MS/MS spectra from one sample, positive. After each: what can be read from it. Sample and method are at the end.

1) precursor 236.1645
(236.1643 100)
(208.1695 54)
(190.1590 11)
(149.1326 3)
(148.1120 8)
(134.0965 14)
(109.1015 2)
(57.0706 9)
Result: C14H22NO2+; most likely C14H21NO2 as [M+H]+. No structure assigned. Class: Pyridines and derivatives. RT = 375 s.
Peak assignments: 57.0706 = C4H9+ (C10H13NO2 lost); 134.0965 = C9H12N+ (C5H10O2 lost); 148.1120 = C10H14N+ (C4H8O2 lost); 149.1326 = C11H17+ (C3H5NO2 lost); 190.1590 = C13H20N+ (CH2O2 lost); 208.1695 = C13H22NO+ (CO lost); 236.1643 = precursor

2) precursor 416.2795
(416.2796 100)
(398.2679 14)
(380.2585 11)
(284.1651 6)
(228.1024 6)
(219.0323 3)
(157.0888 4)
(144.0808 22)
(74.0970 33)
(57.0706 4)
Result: The ion is C25H38NO4+. RT = 375 s.
Peak assignments: 57.0706 = C4H9+; 74.0970 = C4H12N+; 144.0808 = C10H10N+; 157.0888 = C11H11N+•; 228.1024 = C14H14NO2+ (C11H24O2 lost); 284.1651 = C18H22NO2+ (C7H16O2 lost); 380.2585 = C25H34NO2+ (2 H2O lost); 416.2796 = precursor

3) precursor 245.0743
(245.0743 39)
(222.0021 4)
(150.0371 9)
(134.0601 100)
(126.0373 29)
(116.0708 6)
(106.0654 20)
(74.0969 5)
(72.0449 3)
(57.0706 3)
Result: The ion is C13H13N2OS+. RT = 376 s.
Peak assignments: 106.0654 = C7H8N+ (C6H5NOS lost); 126.0373 = C6H8NS+ (C7H5NO lost); 134.0601 = C8H8NO+ (C5H5NS lost); 150.0371 = C8H8NS+ (C5H5NO lost); 245.0743 = precursor

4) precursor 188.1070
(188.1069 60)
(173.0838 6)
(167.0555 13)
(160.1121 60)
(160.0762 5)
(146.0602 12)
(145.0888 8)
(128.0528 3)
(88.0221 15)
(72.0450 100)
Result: The ion is C12H14NO+. RT = 376 s.
Peak assignments: 72.0450 = C3H6NO+ (C9H8 lost); 146.0602 = C9H8NO+ (C3H6 lost); 160.0762 = C10H10NO+ (C2H4 lost); 160.1121 = C11H14N+ (CO lost); 188.1069 = precursor

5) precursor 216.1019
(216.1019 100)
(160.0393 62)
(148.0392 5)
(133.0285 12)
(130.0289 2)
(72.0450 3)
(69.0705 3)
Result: The ion is C13H14NO2+. RT = 377 s.
Chance of each structure: 0.14 2-pent-4-enylisoindole-1,3-dione, C=CCCCN1C(=O)c2ccccc2C1=O as [M+H]+; 0.12 2-(piperidine-1-carbonyl)benzoic acid, O=C(O)c1ccccc1C(=O)N1CCCCC1 as [M+H-H2O]+; 0.03 2-(3-methylbut-2-enyl)isoindole-1,3-dione, CC(C)=CCN1C(=O)c2ccccc2C1=O as [M+H]+; 0.71 something else
Peak assignments: 69.0705 = C5H9+ (C8H5NO2 lost); 72.0450 = C3H6NO+ (C10H8O lost); 133.0285 = C8H5O2+ (C5H9N lost); 148.0392 = C8H6NO2+ (C5H8 lost); 160.0393 = C9H6NO2+ (C4H8 lost); 216.1019 = precursor

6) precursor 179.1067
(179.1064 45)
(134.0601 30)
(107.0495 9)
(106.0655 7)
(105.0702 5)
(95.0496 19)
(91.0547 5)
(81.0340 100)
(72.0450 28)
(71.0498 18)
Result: The ion is C11H15O2+. RT = 381 s.
Peak assignments: 71.0498 = C4H7O+ (C7H8O lost); 81.0340 = C5H5O+ (C6H10O lost); 91.0547 = C7H7+ (C4H8O2 lost); 95.0496 = C6H7O+ (C5H8O lost); 105.0702 = C8H9+ (C3H6O2 lost); 107.0495 = C7H7O+ (C4H8O lost); 179.1064 = precursor

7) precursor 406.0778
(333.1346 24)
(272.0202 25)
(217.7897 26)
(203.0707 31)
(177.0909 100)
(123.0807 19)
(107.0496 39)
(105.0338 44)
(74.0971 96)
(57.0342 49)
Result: Level 4: C16H15ClF3N3O4 | [M+H]+. RT = 384 s.
Peak assignments: 57.0342 = C3H5O+; 74.0971 = C4H12N+; 105.0338 = C7H5O+; 123.0807 = C8H11O+; 177.0909 = C11H13O2+; 203.0707 = C12H11O3+; 272.0202 = C11H6ClF3N3+ (C5H10O4 lost)

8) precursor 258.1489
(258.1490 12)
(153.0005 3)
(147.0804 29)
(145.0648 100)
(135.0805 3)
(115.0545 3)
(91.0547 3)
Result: The ion is C16H20NO2+. RT = 385 s.
Peak assignments: 145.0648 = C10H9O+ (C6H11NO lost); 147.0804 = C10H11O+ (C6H9NO lost); 258.1490 = precursor

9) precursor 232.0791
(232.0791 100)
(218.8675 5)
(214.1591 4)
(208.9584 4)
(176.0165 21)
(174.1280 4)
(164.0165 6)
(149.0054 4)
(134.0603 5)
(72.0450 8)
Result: Formula only (level 4): ion C13H14NOS+; adduct uncertain. RT = 386 s.
Peak assignments: 72.0450 = C3H6NO+ (C10H8S lost); 134.0603 = C8H8NO+ (C5H6S lost); 149.0054 = C8H5OS+ (C5H9N lost); 164.0165 = C8H6NOS+ (C5H8 lost); 176.0165 = C9H6NOS+ (C4H8 lost); 232.0791 = precursor

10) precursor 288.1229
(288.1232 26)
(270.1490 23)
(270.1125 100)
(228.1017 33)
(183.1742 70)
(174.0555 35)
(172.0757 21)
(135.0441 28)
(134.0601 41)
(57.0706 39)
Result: The ion is C16H18NO4+. RT = 386 s.
Peak assignments: 57.0706 = C4H9+; 134.0601 = C8H8NO+ (C8H10O3 lost); 135.0441 = C8H7O2+ (C8H11NO2 lost); 172.0757 = C11H10NO+ (C5H8O3 lost); 174.0555 = C10H8NO2+ (C6H10O2 lost); 228.1017 = C14H14NO2+ (C2H4O2 lost); 270.1125 = C16H16NO3+ (H2O lost); 288.1232 = precursor

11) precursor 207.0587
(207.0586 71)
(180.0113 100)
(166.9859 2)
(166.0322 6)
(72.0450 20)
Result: Not annotated. RT = 387 s

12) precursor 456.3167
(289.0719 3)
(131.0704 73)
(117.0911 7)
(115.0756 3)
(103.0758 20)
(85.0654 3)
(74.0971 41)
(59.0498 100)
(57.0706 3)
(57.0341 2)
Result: The ion is C21H46NO9+. RT = 388 s.
Peak assignments: 59.0498 = C3H7O+; 103.0758 = C5H11O2+; 117.0911 = C6H13O2+; 131.0704 = C6H11O3+

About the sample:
MS platform: Q Exactive HF
Preparation in this study: Culture supernatant extracted by solid phase extraction (PPL); untargeted LC-MS/MS on Q Exactive HF.
Material: culture supernatant
Extract: solid phase extraction (PPL)
Title: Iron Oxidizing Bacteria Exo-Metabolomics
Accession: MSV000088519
